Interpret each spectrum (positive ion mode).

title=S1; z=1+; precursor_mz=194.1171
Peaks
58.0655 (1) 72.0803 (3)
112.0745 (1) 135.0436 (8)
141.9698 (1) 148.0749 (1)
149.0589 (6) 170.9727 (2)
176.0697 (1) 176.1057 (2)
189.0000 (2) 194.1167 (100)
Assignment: Composition C11H16NO2+; not identified further. Estimated probability 0.97. Observed at 53 s.
Peaks:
194.1167 C11H16NO2+ precursor
176.1057 C11H14NO+ loss of H2O
149.0589 C9H9O2+ loss of C2H7N
148.0749 C9H10NO+ loss of C2H6O
135.0436 C8H7O2+ loss of C3H9N
112.0745 C6H10NO+ loss of C5H6O
72.0803 C4H10N+
58.0655 C3H8N+

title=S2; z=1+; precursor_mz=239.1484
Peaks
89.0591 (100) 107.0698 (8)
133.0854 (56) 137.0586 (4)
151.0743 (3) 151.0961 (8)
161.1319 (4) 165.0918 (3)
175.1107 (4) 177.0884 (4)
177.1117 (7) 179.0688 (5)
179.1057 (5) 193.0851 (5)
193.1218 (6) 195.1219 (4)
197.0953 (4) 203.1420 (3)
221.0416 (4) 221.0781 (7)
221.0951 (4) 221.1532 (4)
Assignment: Composition C10H23O6+; not identified further. May be an in-source fragment. Estimated probability 1.00. Observed at 112 s.
Peaks:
195.1219 C8H19O5+ loss of C2H4O
177.1117 C8H17O4+ loss of C2H6O2
151.0961 C6H15O4+ loss of C4H8O2
137.0586 C8H9O2+
133.0854 C6H13O3+
107.0698 C4H11O3+
89.0591 C4H9O2+

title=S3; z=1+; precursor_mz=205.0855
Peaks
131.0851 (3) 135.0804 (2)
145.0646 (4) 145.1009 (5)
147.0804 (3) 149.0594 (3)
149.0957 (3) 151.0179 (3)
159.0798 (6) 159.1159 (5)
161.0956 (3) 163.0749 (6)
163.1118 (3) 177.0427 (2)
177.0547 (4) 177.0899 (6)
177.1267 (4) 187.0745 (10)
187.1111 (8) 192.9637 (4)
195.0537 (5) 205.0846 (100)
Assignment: Composition C12H13O3+; not identified further. Estimated probability 0.98. Observed at 50 s.
Peaks:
205.0846 C12H13O3+ precursor
187.0745 C12H11O2+ loss of H2O
177.0899 C11H13O2+ loss of CO
177.0547 C10H9O3+ loss of C2H4
163.0749 C10H11O2+ loss of C2H2O
161.0956 C11H13O+ loss of CO2
159.0798 C11H11O+ loss of CH2O2
149.0957 C10H13O+ loss of C2O2
149.0594 C9H9O2+ loss of C3H4O
147.0804 C10H11O+ loss of C2H2O2
145.0646 C10H9O+ loss of C2H4O2
135.0804 C9H11O+ loss of C3H2O2
131.0851 C10H11+ loss of C2H2O3

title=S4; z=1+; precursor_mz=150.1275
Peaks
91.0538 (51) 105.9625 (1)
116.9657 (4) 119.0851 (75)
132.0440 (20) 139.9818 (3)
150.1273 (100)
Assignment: Composition C10H16N+; not identified further. Estimated probability 1.00. Observed at 75 s.
Peaks:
150.1273 C10H16N+ precursor
119.0851 C9H11+ loss of CH5N
91.0538 C7H7+ loss of C3H9N

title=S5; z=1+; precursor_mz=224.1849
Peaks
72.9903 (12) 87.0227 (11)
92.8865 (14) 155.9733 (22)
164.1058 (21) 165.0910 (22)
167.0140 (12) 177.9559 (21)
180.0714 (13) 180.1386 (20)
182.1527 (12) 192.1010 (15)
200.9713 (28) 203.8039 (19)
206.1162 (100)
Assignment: Not annotated. Observed at 161 s.

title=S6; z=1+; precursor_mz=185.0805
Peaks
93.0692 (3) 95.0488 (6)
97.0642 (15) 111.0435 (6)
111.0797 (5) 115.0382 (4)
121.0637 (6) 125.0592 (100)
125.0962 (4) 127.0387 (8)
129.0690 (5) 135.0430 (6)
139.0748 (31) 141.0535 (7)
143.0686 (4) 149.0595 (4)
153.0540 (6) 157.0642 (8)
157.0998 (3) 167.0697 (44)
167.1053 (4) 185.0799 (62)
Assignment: Composition C9H13O4+; not identified further. Estimated probability 1.00. Observed at 146 s.
Peaks:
185.0799 C9H13O4+ precursor
167.0697 C9H11O3+ loss of H2O
153.0540 C8H9O3+ loss of CH4O
149.0595 C9H9O2+ loss of 2 H2O
141.0535 C7H9O3+ loss of C2H4O
139.0748 C8H11O2+ loss of CH2O2
135.0430 C8H7O2+ loss of CH6O2
127.0387 C6H7O3+ loss of C3H6O
125.0592 C7H9O2+ loss of C2H4O2
121.0637 C8H9O+ loss of CH2O2 + H2O
111.0797 C7H11O+ loss of C2H2O3
111.0435 C6H7O2+ loss of C3H6O2
97.0642 C6H9O+ loss of C3H4O3
95.0488 C6H7O+ loss of C3H6O3

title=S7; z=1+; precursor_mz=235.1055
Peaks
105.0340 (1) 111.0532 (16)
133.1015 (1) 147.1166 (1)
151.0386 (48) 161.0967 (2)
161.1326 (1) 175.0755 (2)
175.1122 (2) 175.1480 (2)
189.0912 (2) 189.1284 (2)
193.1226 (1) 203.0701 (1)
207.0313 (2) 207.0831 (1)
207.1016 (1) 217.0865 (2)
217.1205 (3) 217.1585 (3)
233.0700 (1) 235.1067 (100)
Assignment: No confident match or formula. Observed at 101 s.

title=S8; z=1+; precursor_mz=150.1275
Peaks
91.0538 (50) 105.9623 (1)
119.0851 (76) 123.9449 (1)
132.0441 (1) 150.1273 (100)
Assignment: Composition C10H16N+; not identified further. Estimated probability 1.00. Observed at 49 s.
Peaks:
150.1273 C10H16N+ precursor
119.0851 C9H11+ loss of CH5N
91.0538 C7H7+ loss of C3H9N

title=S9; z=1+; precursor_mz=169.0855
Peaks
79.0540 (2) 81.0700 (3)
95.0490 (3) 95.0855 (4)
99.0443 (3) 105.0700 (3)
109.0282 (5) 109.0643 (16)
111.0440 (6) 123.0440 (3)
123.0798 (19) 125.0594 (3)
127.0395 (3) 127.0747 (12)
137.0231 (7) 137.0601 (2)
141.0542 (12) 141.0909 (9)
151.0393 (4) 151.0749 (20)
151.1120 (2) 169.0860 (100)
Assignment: Likely formula C9H12O3 ([M+H]+, ion C9H13O3+). Estimated probability 0.81. Observed at 108 s.
Candidates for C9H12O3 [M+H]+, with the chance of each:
3-methyl-2-(3-oxobutyl)-2H-furan-5-one, CC(=O)CCC1OC(=O)C=C1C, p=11%
3,5-dimethyl-5-(2-oxopropyl)furan-2-one, CC(=O)CC1(C)C=C(C)C(=O)O1, p=4%
8-oxaspiro[4.5]decane-7,9-dione, O=C1CC2(CCCC2)CC(=O)O1, p=3%
not listed, p=82%
Peaks:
169.0860 C9H13O3+ precursor
151.0749 C9H11O2+ loss of H2O
141.0909 C8H13O2+ loss of CO
141.0542 C7H9O3+ loss of C2H4
137.0601 C8H9O2+ loss of CH4O
127.0747 C7H11O2+ loss of C2H2O
127.0395 C6H7O3+ loss of C3H6
125.0594 C7H9O2+ loss of C2H4O
123.0798 C8H11O+ loss of CH2O2
123.0440 C7H7O2+ loss of C2H6O
111.0440 C6H7O2+ loss of C3H6O
109.0643 C7H9O+ loss of C2H4O2
109.0282 C6H5O2+ loss of C3H8O
105.0700 C8H9+ loss of CH2O2 + H2O
99.0443 C5H7O2+ loss of C4H6O
95.0855 C7H11+ loss of C2H2O3
95.0490 C6H7O+ loss of C3H6O2
81.0700 C6H9+ loss of C3H4O3
79.0540 C6H7+ loss of C3H6O3

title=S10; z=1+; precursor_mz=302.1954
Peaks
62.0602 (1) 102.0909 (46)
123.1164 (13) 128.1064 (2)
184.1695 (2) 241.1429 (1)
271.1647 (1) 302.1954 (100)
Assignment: Likely formula C15H27NO5 ([M+H]+, ion C15H28NO5+). Estimated probability 0.98. Observed at 113 s.
Candidates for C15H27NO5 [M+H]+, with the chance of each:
CC1(C)CC(OC(=O)CCC(=O)O)CC(C)(C)N1CCO, p=62%
CC1(C)CC(O)CC(C)(C)N1CCOC(=O)CCC(=O)O, p=5%
CCON1C(C)(C)CC(OC(=O)CCC(=O)O)CC1(C)C, p=4%
CC(O)N1C(C)(C)CC(OC(=O)CCC(=O)O)CC1(C)C, p=3%
not listed, p=26%
Peaks:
302.1954 C15H28NO5+ precursor
184.1695 C11H22NO+
128.1064 C7H14NO+
123.1164 C9H15+
102.0909 C5H12NO+

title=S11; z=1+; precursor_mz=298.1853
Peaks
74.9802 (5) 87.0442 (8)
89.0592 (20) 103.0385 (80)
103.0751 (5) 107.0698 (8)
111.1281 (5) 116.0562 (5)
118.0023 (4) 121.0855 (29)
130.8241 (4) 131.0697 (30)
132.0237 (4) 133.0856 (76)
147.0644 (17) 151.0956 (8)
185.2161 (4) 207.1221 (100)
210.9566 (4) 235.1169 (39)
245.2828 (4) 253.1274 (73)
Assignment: Likely formula C12H24O7 ([M+NH4]+, ion C12H28NO7+). Likely class: Carboxylic acids and derivatives. Estimated probability 0.96. Observed at 133 s.
Candidates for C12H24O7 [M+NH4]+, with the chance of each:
CCOC(=O)COCCOCCOCCOCCO, p=48%
not listed, p=52%
Peaks:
253.1274 C10H21O7+ loss of C2H7N
235.1169 C10H19O6+ loss of C2H9NO
207.1221 C9H19O5+ loss of C3H9NO2
151.0956 C6H15O4+
147.0644 C6H11O4+
133.0856 C6H13O3+
131.0697 C6H11O3+
121.0855 C5H13O3+
107.0698 C4H11O3+
103.0751 C5H11O2+
103.0385 C4H7O3+
89.0592 C4H9O2+
87.0442 C4H7O2+

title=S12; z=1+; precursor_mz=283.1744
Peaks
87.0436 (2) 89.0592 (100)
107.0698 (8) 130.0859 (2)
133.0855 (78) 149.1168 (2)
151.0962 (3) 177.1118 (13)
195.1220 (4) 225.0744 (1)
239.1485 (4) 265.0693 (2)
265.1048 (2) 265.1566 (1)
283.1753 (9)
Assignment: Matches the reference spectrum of Hexaethylene glycol. Formula C12H26O7, ion [M+H]+, structure OCCOCCOCCOCCOCCOCCO. Observed at 149 s.
Peaks:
283.1753 C12H27O7+ precursor
239.1485 C10H23O6+ loss of C2H4O
195.1220 C8H19O5+ (piece *OCCOCCOCCOCCO)
177.1118 C8H17O4+ (piece *CCOCCOCCOCCO)
151.0962 C6H15O4+ (piece *OCCOCCOCCO)
133.0855 C6H13O3+ (piece *CCOCCOCCO)
89.0592 C4H9O2+ (piece *CCOCCO)
87.0436 C4H7O2+

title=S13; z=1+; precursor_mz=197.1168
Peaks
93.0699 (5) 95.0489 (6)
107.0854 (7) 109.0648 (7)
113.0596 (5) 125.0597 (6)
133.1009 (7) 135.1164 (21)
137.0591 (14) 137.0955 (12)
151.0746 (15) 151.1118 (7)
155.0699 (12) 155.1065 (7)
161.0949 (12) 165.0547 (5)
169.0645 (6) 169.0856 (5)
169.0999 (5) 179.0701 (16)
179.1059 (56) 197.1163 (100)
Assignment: Composition C11H17O3+; not identified further. Estimated probability 1.00. Observed at 46 s.
Peaks:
197.1163 C11H17O3+ precursor
179.1059 C11H15O2+ loss of H2O
169.0856 C9H13O3+ loss of C2H4
161.0949 C11H13O+ loss of 2 H2O
155.1065 C9H15O2+ loss of C2H2O
155.0699 C8H11O3+ loss of C3H6
151.1118 C10H15O+ loss of CH2O2
151.0746 C9H11O2+ loss of C2H6O
137.0955 C9H13O+ loss of C2H4O2
137.0591 C8H9O2+ loss of C3H8O
135.1164 C10H15+ loss of CH2O3
133.1009 C10H13+ loss of CH2O2 + H2O
125.0597 C7H9O2+ loss of C4H8O
113.0596 C6H9O2+ loss of C5H8O
109.0648 C7H9O+ loss of C4H8O2
107.0854 C8H11+ loss of C3H6O3
95.0489 C6H7O+
93.0699 C7H9+

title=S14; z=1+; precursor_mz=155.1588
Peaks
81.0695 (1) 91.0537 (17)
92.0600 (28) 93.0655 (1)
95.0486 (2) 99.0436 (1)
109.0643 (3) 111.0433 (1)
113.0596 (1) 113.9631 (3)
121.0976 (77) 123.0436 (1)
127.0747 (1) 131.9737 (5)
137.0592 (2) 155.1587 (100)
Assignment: No confident match or formula. Observed at 146 s.

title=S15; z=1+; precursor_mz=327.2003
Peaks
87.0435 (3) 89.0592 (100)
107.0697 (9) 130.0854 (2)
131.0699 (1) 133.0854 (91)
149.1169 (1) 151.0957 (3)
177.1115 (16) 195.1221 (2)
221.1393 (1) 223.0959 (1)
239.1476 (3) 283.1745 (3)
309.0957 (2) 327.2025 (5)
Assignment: Composition C14H31O8+; not identified further. Estimated probability 1.00. Observed at 171 s.
Peaks:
327.2025 C14H31O8+ precursor
177.1115 C8H17O4+
133.0854 C6H13O3+
107.0697 C4H11O3+
89.0592 C4H9O2+

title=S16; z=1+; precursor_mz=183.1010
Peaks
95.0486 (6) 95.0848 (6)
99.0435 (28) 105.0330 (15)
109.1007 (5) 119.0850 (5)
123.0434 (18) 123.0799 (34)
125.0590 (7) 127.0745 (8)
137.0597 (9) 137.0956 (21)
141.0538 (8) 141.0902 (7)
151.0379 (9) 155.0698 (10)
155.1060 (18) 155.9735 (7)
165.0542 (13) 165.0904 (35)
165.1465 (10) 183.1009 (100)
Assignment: Composition C10H15O3+; not identified further. Estimated probability 1.00. Observed at 164 s.
Peaks:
183.1009 C10H15O3+ precursor
165.0904 C10H13O2+ loss of H2O
155.1060 C9H15O2+ loss of CO
155.0698 C8H11O3+ loss of C2H4
141.0902 C8H13O2+ loss of C2H2O
141.0538 C7H9O3+ loss of C3H6
137.0956 C9H13O+ loss of CH2O2
137.0597 C8H9O2+ loss of C2H6O
127.0745 C7H11O2+ loss of C3H4O
125.0590 C7H9O2+ loss of C3H6O
123.0799 C8H11O+ loss of C2H4O2
123.0434 C7H7O2+ loss of C3H8O
119.0850 C9H11+ loss of CH2O2 + H2O
109.1007 C8H13+ loss of C2H2O3
105.0330 C7H5O+ loss of C3H10O2
99.0435 C5H7O2+ loss of C5H8O
95.0848 C7H11+ loss of C3H4O3
95.0486 C6H7O+ loss of C4H8O2

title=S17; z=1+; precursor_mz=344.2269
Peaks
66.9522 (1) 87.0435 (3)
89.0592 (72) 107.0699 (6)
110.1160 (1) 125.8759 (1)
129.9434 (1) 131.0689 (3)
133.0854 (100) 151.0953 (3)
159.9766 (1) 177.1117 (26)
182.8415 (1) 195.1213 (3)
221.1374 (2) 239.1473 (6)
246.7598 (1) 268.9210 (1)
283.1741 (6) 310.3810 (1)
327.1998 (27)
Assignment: heptaethylene glycol, OCCOCCOCCOCCOCCOCCOCCO; C14H30O8, [M+NH4]+. No standard was run. Likely class: Organooxygen compounds. Estimated probability 0.95. Observed at 172 s.
Candidates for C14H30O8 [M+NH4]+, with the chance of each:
heptaethylene glycol, OCCOCCOCCOCCOCCOCCOCCO, p=95%
not listed, p=5%
Peaks:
327.1998 C14H31O8+ loss of NH3
283.1741 C12H27O7+ (piece *OCCOCCOCCOCCOCCOCCO)
239.1473 C10H23O6+ (piece *OCCOCCOCCOCCOCCO)
177.1117 C8H17O4+ (piece *CCOCCOCCOCCO)
133.0854 C6H13O3+ (piece *CCOCCOCCO)
107.0699 C4H11O3+ (piece *OCCOCCO)
89.0592 C4H9O2+ (piece *CCOCCO)

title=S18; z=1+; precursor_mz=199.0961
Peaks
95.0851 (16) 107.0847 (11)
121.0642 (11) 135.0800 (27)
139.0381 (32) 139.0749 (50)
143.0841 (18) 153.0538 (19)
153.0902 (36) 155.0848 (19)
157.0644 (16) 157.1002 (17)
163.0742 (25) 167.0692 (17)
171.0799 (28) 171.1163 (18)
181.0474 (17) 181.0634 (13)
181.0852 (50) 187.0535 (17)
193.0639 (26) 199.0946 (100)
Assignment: Composition C10H15O4+; not identified further. Estimated probability 1.00. Observed at 87 s.
Peaks:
199.0946 C10H15O4+ precursor
181.0852 C10H13O3+ loss of H2O
167.0692 C9H11O3+ loss of CH4O
163.0742 C10H11O2+ loss of 2 H2O
153.0902 C9H13O2+ loss of CH2O2
153.0538 C8H9O3+ loss of C2H6O
139.0749 C8H11O2+ loss of C2H4O2
139.0381 C7H7O3+ loss of C3H8O
135.0800 C9H11O+ loss of CH2O2 + H2O
121.0642 C8H9O+ loss of C2H6O3
107.0847 C8H11+ loss of C2H4O4
95.0851 C7H11+

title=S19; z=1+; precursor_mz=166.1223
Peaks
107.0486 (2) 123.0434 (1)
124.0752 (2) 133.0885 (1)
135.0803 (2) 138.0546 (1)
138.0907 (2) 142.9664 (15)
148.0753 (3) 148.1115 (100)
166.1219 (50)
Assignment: Composition C10H16NO+; not identified further. Estimated probability 1.00. Observed at 90 s.
Peaks:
166.1219 C10H16NO+ precursor
148.1115 C10H14N+ loss of H2O

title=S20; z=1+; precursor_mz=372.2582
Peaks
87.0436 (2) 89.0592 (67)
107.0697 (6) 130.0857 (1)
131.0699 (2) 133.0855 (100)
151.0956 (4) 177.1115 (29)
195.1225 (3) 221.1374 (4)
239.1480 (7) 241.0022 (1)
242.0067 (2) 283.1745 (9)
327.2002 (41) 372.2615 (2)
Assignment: Likely formula C16H34O8 ([M+NH4]+, ion C16H38NO8+). Estimated probability 0.95. Observed at 169 s.
Candidates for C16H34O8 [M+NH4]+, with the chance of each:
CCOCCOCCOCCOCCOCCOCCOCCO, p=20%
not listed, p=80%
Peaks:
372.2615 C16H38NO8+ precursor
327.2002 C14H31O8+ loss of C2H7N
283.1745 C12H27O7+ loss of C4H11NO
239.1480 C10H23O6+
177.1115 C8H17O4+
133.0855 C6H13O3+
107.0697 C4H11O3+
89.0592 C4H9O2+

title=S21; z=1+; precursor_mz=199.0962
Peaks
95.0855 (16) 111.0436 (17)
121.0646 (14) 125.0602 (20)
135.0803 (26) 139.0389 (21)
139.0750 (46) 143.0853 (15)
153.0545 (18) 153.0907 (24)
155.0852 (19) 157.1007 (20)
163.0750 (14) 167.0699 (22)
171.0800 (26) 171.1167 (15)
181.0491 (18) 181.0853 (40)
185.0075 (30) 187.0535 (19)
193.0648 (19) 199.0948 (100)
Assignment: Composition C10H15O4+; not identified further. Estimated probability 0.99. Observed at 61 s.
Peaks:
199.0948 C10H15O4+ precursor
181.0853 C10H13O3+ loss of H2O
167.0699 C9H11O3+ loss of CH4O
163.0750 C10H11O2+ loss of 2 H2O
153.0907 C9H13O2+ loss of CH2O2
153.0545 C8H9O3+ loss of C2H6O
139.0750 C8H11O2+ loss of C2H4O2
139.0389 C7H7O3+ loss of C3H8O
135.0803 C9H11O+ loss of CH2O2 + H2O
125.0602 C7H9O2+ loss of C3H6O2
121.0646 C8H9O+ loss of C2H6O3
111.0436 C6H7O2+ loss of C4H8O2
95.0855 C7H11+

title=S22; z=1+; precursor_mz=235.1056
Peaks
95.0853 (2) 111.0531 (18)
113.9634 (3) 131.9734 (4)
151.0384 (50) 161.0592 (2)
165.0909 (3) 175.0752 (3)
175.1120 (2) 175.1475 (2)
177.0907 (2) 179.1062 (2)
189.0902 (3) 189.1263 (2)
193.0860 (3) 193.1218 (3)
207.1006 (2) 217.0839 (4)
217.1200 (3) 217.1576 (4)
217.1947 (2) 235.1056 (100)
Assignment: Unknown. Observed at 46 s.

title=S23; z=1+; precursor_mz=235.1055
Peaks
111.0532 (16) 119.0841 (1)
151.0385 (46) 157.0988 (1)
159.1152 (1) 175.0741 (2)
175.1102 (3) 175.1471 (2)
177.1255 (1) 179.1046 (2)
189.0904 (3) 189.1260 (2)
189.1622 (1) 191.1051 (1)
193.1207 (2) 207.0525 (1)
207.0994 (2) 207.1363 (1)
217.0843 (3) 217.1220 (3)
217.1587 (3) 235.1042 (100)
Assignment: Unknown. Observed at 71 s.

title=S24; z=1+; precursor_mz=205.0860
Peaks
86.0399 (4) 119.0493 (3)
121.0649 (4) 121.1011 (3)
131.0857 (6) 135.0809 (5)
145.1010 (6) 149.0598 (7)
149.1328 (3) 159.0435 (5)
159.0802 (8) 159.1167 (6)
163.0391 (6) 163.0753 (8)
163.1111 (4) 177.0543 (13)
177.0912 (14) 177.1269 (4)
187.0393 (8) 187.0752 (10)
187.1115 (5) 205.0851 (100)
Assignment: Composition C12H13O3+; not identified further. Estimated probability 0.98. Observed at 29 s.
Peaks:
205.0851 C12H13O3+ precursor
187.0752 C12H11O2+ loss of H2O
177.0912 C11H13O2+ loss of CO
177.0543 C10H9O3+ loss of C2H4
163.0753 C10H11O2+ loss of C2H2O
163.0391 C9H7O3+ loss of C3H6
159.0802 C11H11O+ loss of CH2O2
159.0435 C10H7O2+ loss of C2H6O
149.0598 C9H9O2+ loss of C3H4O
135.0809 C9H11O+ loss of C3H2O2
131.0857 C10H11+ loss of C2H2O3
121.1011 C9H13+ loss of C3O3
121.0649 C8H9O+ loss of C4H4O2
119.0493 C8H7O+ loss of C4H6O2

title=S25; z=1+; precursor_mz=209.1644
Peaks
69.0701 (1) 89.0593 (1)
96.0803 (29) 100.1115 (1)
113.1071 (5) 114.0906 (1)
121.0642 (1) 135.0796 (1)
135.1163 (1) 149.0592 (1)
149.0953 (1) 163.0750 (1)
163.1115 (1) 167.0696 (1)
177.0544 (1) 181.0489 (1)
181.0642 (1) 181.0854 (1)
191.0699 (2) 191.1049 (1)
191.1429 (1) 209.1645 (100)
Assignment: Composition C12H21N2O+; not identified further. Estimated probability 0.99. Observed at 135 s.
Candidates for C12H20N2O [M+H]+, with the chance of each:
1-(3,4,5,6-tetrahydro-2H-azepin-7-yl)azepan-2-one, O=C1CCCCCN1C1=NCCCCC1, p=12%
not listed, p=88%
Peaks:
209.1645 C12H21N2O+ precursor
149.0953 C10H13O+ loss of C2H8N2
113.1071 C6H13N2+ loss of C6H8O
96.0803 C6H10N+

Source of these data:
Source given for the study: environmental samples
Instrument: LTQ Orbitrap Elite
Material: aerosol
Method: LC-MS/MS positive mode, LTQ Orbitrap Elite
Latitude and longitude as deposited: 32.87 N, 117.25 W
Setting: coastal air
Title: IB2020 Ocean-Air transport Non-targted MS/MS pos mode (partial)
